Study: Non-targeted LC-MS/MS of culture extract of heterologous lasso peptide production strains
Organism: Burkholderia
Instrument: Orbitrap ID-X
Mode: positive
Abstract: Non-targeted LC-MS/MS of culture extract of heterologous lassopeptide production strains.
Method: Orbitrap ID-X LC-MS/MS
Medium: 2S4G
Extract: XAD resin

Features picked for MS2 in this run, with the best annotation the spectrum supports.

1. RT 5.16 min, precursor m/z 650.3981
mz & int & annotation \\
86.0600 & 4 &  \\
86.0964 & 11 &  \\
87.0440 & 18 & C4H7O2+ \\
89.0596 & 43 & C4H9O2+ \\
98.0600 & 3 &  \\
103.0389 & 100 & C4H7O3+ \\
103.0754 & 3 &  \\
116.0707 & 2 &  \\
120.0808 & 5 &  \\
127.0866 & 3 &  \\
131.0704 & 4 & C6H11O3+ \\
133.0861 & 28 & C6H13O3+ \\
147.0653 & 9 & C6H11O4+ \\
171.0766 & 2 &  \\
173.0926 & 3 &  \\
177.1125 & 5 & C8H17O4+ \\
183.1498 & 6 &  \\
189.0875 & 5 &  \\
193.0978 & 10 &  \\
207.1230 & 2 &  \\
211.1446 & 4 &  \\
229.1556 & 2 &  \\
235.1185 & 3 &  \\
343.2437 & 2 &  \\
439.2934 & 5 &  \\
440.2969 & 11 &  \\
537.3494 & 6 &  \\
Interpretation: C28H60NO15+; most likely C28H56O15 as [M+NH4]+. No structure assigned. Likely class: Carboxylic acids and derivatives. Estimated probability 0.94.
Structure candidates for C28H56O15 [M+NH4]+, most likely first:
0.06 CCOC(=O)COCCOCCOCCOCCOCCOCCOCCOCCOCCOCCOCCOCCO (in silico)
0.04 COC(=O)CCOCCOCCOCCOCCOCCOCCOCCOCCOCCOCCOCCOCCO
0.90 something else

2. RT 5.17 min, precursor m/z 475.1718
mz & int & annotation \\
70.0651 & 20 & C4H8N+ \\
72.0807 & 5 & C4H10N+ \\
84.0807 & 100 & C5H10N+ \\
86.0963 & 4 & C5H12N+ \\
103.0389 & 23 & C4H7O3+ \\
112.0756 & 5 & C6H10NO+ \\
120.0808 & 4 &  \\
129.1021 & 27 & C6H13N2O+ \\
130.0862 & 2 &  \\
137.0233 & 46 & C7H5O3+ \\
147.1128 & 3 &  \\
169.0859 & 2 &  \\
186.1125 & 20 & C9H16NO3+ \\
203.1390 & 11 & C9H19N2O3+ \\
217.1338 & 13 & C13H17N2O+ \\
219.1127 & 2 &  \\
220.0970 & 20 & C12H14NO3+ \\
229.1550 & 4 & C11H21N2O3+ \\
230.0815 & 2 &  \\
245.1286 & 8 & C14H17N2O2+ \\
247.1078 & 9 & C13H15N2O3+ \\
265.1186 & 7 & C13H17N2O4+ \\
283.1292 & 7 & C13H19N2O5+ \\
321.1451 & 3 &  \\
322.1286 & 4 &  \\
339.1549 & 23 & C16H23N2O6+ \\
383.1238 & 3 &  \\
475.1703 & 18 & precursor \\
Interpretation: Ion formula C23H27N2O9+; adduct and structure open. Another ion of the same compound would help confirm this. Estimated probability 0.94.

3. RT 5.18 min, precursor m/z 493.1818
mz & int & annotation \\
70.0651 & 2 &  \\
84.0807 & 100 & C5H10N+ \\
86.0964 & 2 &  \\
103.0390 & 6 & C4H7O3+ \\
129.1022 & 13 & C6H13N2O+ \\
137.0234 & 22 & C7H5O3+ \\
186.1126 & 7 & C9H16NO3+ \\
203.1392 & 3 &  \\
204.1233 & 2 &  \\
220.0971 & 25 & C12H14NO3+ \\
221.1499 & 3 &  \\
265.1187 & 4 & C13H17N2O4+ \\
283.1294 & 3 &  \\
339.1552 & 10 & C16H23N2O6+ \\
357.1658 & 14 & C16H25N2O7+ \\
475.1706 & 12 & C23H27N2O9+ (loss of H2O) \\
Interpretation: C23H29N2O10+; most likely C23H28N2O10 as [M+H]+. No structure assigned. Estimated probability 1.00.
Structure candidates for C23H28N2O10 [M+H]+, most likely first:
0.13 O=C(NCCCCC(NC(=O)c1cccc(O)c1O)C(=O)OCC(O)CO)c1cccc(O)c1O (in silico)
0.03 O=C(NCCCCC(NC(=O)c1cccc(O)c1O)C(=O)OC(CO)CO)c1cccc(O)c1O (in silico)
0.84 something else

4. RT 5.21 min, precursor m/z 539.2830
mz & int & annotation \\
72.0807 & 26 & C4H10N+ \\
86.0963 & 41 & C5H12N+ \\
115.0864 & 16 & C5H11N2O+ \\
120.0807 & 13 & C8H10N+ \\
127.0864 & 45 &  \\
155.0813 & 37 &  \\
169.1334 & 100 & C9H17N2O+ \\
195.1491 & 17 & C11H19N2O+ \\
197.1282 & 26 & C10H17N2O2+ \\
201.1233 & 7 & C9H17N2O3+ \\
215.1388 & 13 & C10H19N2O3+ \\
223.1441 & 9 & C12H19N2O2+ \\
226.1549 & 14 & C11H20N3O2+ \\
227.1026 & 15 & C10H15N2O4+ \\
254.1497 & 35 & C12H20N3O3+ \\
263.1389 & 7 & C14H19N2O3+ \\
268.1661 & 7 & C13H22N3O3+ \\
281.1248 & 8 & C12H17N4O4+ \\
323.1706 & 7 &  \\
339.2387 & 14 &  \\
340.1866 & 7 & C16H26N3O5+ \\
369.1763 & 61 & C16H25N4O6+ \\
380.1927 & 20 & C17H26N5O5+ \\
397.2079 & 9 & C18H29N4O6+ \\
408.1881 & 16 & C18H26N5O6+ \\
426.1976 & 15 & C18H28N5O7+ \\
511.2846 & 8 &  \\
539.2828 & 22 & precursor \\
Interpretation: C24H39N6O8+; most likely C24H38N6O8 as [M+H]+. No structure assigned. Likely class: Carboxylic acids and derivatives. Estimated probability 0.99.

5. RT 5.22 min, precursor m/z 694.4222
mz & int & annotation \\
86.0600 & 3 &  \\
86.0963 & 7 &  \\
87.0440 & 17 & C4H7O2+ \\
89.0596 & 38 & C4H9O2+ \\
103.0389 & 100 & C4H7O3+ \\
103.0753 & 3 &  \\
117.0546 & 3 &  \\
117.0911 & 2 &  \\
120.0808 & 4 &  \\
127.0866 & 2 &  \\
131.0704 & 5 & C6H11O3+ \\
133.0860 & 22 & C6H13O3+ \\
147.0654 & 8 & C6H11O4+ \\
163.0968 & 2 &  \\
175.0967 & 2 &  \\
177.1125 & 4 & C8H17O4+ \\
191.0919 & 2 &  \\
207.1227 & 3 &  \\
229.1556 & 3 &  \\
235.1184 & 4 &  \\
Interpretation: C30H64NO16+; most likely C30H60O16 as [M+NH4]+. No structure assigned. Likely class: Carboxylic acids and derivatives. Estimated probability 0.95.
Structure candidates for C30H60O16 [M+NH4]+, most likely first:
0.11 CCOC(=O)COCCOCCOCCOCCOCCOCCOCCOCCOCCOCCOCCOCCOCCO (in silico)
0.04 COCCOCCOCCOCCOCCOCCOCCOCCOCCOCCOCCOCCOCCOCC(=O)OC
0.85 something else

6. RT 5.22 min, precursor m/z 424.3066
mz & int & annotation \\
70.0648 & 31 & C4H8N+ \\
72.0805 & 10 & C4H10N+ \\
74.0233 & 24 & C2H4NO2+ \\
86.0961 & 17 & C5H12N+ \\
89.0593 & 9 &  \\
107.0851 & 9 & C8H11+ \\
114.0546 & 17 & C5H8NO2+ \\
147.1164 & 8 & C11H15+ \\
154.0859 & 30 & C8H12NO2+ \\
159.1164 & 10 & C12H15+ \\
168.1016 & 10 & C9H14NO2+ \\
173.1322 & 14 & C13H17+ \\
187.1479 & 12 & C14H19+ \\
197.1320 & 11 & C15H17+ \\
199.1478 & 14 & C15H19+ \\
213.1638 & 13 & C16H21+ \\
229.1951 & 18 & C17H25+ \\
243.1380 & 28 &  \\
281.2267 & 11 & C21H29+ \\
283.2424 & 13 & C21H31+ \\
297.2582 & 9 & C22H33+ \\
307.2424 & 15 & C23H31+ \\
324.2687 & 23 & C23H34N+ \\
353.2473 & 11 & C24H33O2+ (loss of H9NO3) \\
370.2741 & 100 & C24H36NO2+ (loss of 3 H2O) \\
388.2856 & 34 & C24H38NO3+ (loss of 2 H2O) \\
406.2960 & 30 & C24H40NO4+ (loss of H2O) \\
424.3065 & 9 & precursor \\
Interpretation: Ion formula C24H42NO5+; adduct and structure open. Likely class: Steroids and steroid derivatives. Estimated probability 1.00.

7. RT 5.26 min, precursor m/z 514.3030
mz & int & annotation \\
70.0651 & 100 & C4H8N+ \\
71.0684 & 7 &  \\
72.0807 & 27 & C4H10N+ \\
84.0443 & 9 & C4H6NO+ \\
86.0963 & 17 & C5H12N+ \\
98.0599 & 3 &  \\
118.0862 & 6 & C5H12NO2+ \\
120.0807 & 10 & C8H10N+ \\
127.0865 & 3 &  \\
130.0651 & 4 & C9H8N+ \\
132.0806 & 4 &  \\
143.1178 & 4 &  \\
144.0807 & 6 & C10H10N+ \\
159.0916 & 36 & C10H11N2+ \\
169.1335 & 44 & C9H17N2O+ \\
170.0602 & 3 &  \\
197.1283 & 22 & C10H17N2O2+ \\
199.1077 & 9 & C9H15N2O3+ \\
217.1335 & 5 & C13H17N2O+ \\
227.1025 & 10 & C10H15N2O4+ \\
229.1176 & 3 &  \\
245.1284 & 3 &  \\
286.1551 & 3 &  \\
301.1547 & 35 & C17H21N2O3+ \\
318.1810 & 25 & C17H24N3O3+ \\
344.1815 & 5 &  \\
383.2073 & 6 & C21H27N4O3+ \\
514.3003 & 4 & precursor \\
Interpretation: C27H40N5O5+; most likely C27H39N5O5 as [M+H]+. No structure assigned. Likely class: Polypeptides. Estimated probability 0.98.

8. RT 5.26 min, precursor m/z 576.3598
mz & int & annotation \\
86.0963 & 4 &  \\
87.0439 & 15 & C4H7O2+ \\
89.0596 & 27 & C4H9O2+ \\
101.0596 & 3 &  \\
103.0388 & 100 & C4H7O3+ \\
103.0752 & 3 &  \\
117.0546 & 11 & C5H9O3+ \\
119.0702 & 2 &  \\
120.0807 & 3 &  \\
131.0703 & 2 &  \\
133.0860 & 17 & C6H13O3+ \\
147.0652 & 8 & C6H11O4+ \\
147.1016 & 2 &  \\
177.1124 & 4 &  \\
Interpretation: C25H54NO13+; most likely C25H50O13 as [M+NH4]+. No structure assigned. Estimated probability 0.99.

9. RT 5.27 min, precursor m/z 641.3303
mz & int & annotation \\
86.0963 & 3 &  \\
116.0705 & 12 & C5H10NO2+ \\
120.0807 & 3 &  \\
141.1021 & 22 & C7H13N2O+ \\
169.0971 & 41 & C8H13N2O2+ \\
215.1391 & 7 & C10H19N2O3+ \\
231.1130 & 8 & C13H15N2O2+ \\
240.1707 & 36 & C12H22N3O2+ \\
259.1071 & 2 &  \\
268.1657 & 19 & C13H22N3O3+ \\
273.1232 & 3 &  \\
286.1404 & 2 &  \\
328.1653 & 5 & C18H22N3O3+ \\
356.1601 & 100 & C19H22N3O4+ \\
383.2290 & 5 & C18H31N4O5+ \\
399.2028 & 8 &  \\
427.1973 & 84 & C22H27N4O5+ \\
498.2697 & 20 & C26H36N5O5+ \\
526.2644 & 17 & C27H36N5O6+ \\
Interpretation: C32H45N6O8+; most likely C32H44N6O8 as [M+H]+. No structure assigned. Estimated probability 0.99.

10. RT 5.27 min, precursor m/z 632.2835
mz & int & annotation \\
86.0599 & 2 &  \\
86.0963 & 5 & C5H12N+ \\
120.0806 & 2 &  \\
125.0709 & 4 & C6H9N2O+ \\
130.0651 & 4 & C9H8N+ \\
132.0808 & 2 &  \\
159.0917 & 30 & C10H11N2+ \\
170.0602 & 2 &  \\
187.0867 & 5 & C11H11N2O+ \\
188.0708 & 7 & C11H10NO2+ \\
205.0973 & 8 & C11H13N2O2+ \\
245.0923 & 6 & C13H13N2O3+ \\
246.1241 & 3 &  \\
256.1447 & 8 & C15H18N3O+ \\
258.1239 & 4 &  \\
262.1188 & 6 & C13H16N3O3+ \\
274.1189 & 4 &  \\
284.1397 & 10 & C16H18N3O2+ \\
302.1503 & 100 & C16H20N3O3+ \\
313.1300 & 4 & C16H17N4O3+ \\
359.1711 & 25 & C18H23N4O4+ \\
488.2287 & 4 &  \\
Interpretation: C32H38N7O7+; most likely C32H37N7O7 as [M+H]+. No structure assigned. Likely class: Polypeptides. Estimated probability 0.97.

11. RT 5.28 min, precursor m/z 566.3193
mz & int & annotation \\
84.0808 & 5 & C5H10N+ \\
86.0601 & 8 & C4H8NO+ \\
86.0964 & 72 & C5H12N+ \\
120.0809 & 100 & C8H10N+ \\
127.0866 & 40 &  \\
155.0816 & 27 &  \\
159.1130 & 71 & C7H15N2O2+ \\
187.1080 & 48 & C8H15N2O3+ \\
187.1447 & 5 & C9H19N2O2+ \\
217.1339 & 77 & C13H17N2O+ \\
233.1654 & 40 & C14H21N2O+ \\
245.1290 & 31 & C14H17N2O2+ \\
249.1239 & 22 & C13H17N2O3+ \\
254.1504 & 12 & C12H20N3O3+ \\
255.1707 & 10 & C13H23N2O3+ \\
259.1440 & 5 & C15H19N2O2+ \\
261.1602 & 20 & C15H21N2O2+ \\
267.1345 & 23 & C13H19N2O4+ \\
274.1556 & 9 & C15H20N3O2+ \\
300.1925 & 34 & C14H26N3O4+ \\
302.1508 & 17 & C16H20N3O3+ \\
313.1554 & 24 & C18H21N2O3+ \\
362.2079 & 24 & C19H28N3O4+ \\
373.2241 & 21 & C20H29N4O3+ \\
380.2183 & 6 & C19H30N3O5+ \\
401.2182 & 7 &  \\
410.2082 & 35 &  \\
467.2288 & 8 & C25H31N4O5+ (loss of C2H13NO3) \\
Interpretation: C27H44N5O8+; most likely C27H43N5O8 as [M+H]+. No structure assigned. Estimated probability 0.99.

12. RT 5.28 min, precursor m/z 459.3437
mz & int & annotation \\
67.0542 & 3 &  \\
70.0650 & 7 & C4H8N+ \\
84.0807 & 100 & C5H10N+ \\
86.0963 & 6 & C5H12N+ \\
87.0439 & 9 & C4H7O2+ \\
89.0596 & 2 &  \\
101.1073 & 2 &  \\
109.1010 & 2 &  \\
117.0545 & 2 &  \\
120.0806 & 2 &  \\
128.0705 & 5 & C6H10NO2+ \\
129.1021 & 81 & C6H13N2O+ \\
130.0861 & 38 & C6H12NO2+ \\
147.1128 & 29 & C6H15N2O2+ \\
170.0601 & 9 & C11H8NO+ \\
215.0815 & 6 &  \\
229.0974 & 2 &  \\
277.2168 & 2 &  \\
283.2020 & 10 & C15H27N2O3+ \\
301.2124 & 60 & C15H29N2O4+ \\
323.2328 & 11 &  \\
341.2432 & 13 & C18H33N2O4+ \\
405.3116 & 4 &  \\
423.3218 & 16 & C24H43N2O4+ (loss of 2 H2O) \\
441.3319 & 11 & C24H45N2O5+ (loss of H2O) \\
459.3415 & 3 & precursor \\
Interpretation: C24H47N2O6+; most likely C24H46N2O6 as [M+H]+. No structure assigned. Likely class: Carboxylic acids and derivatives. Estimated probability 0.97.
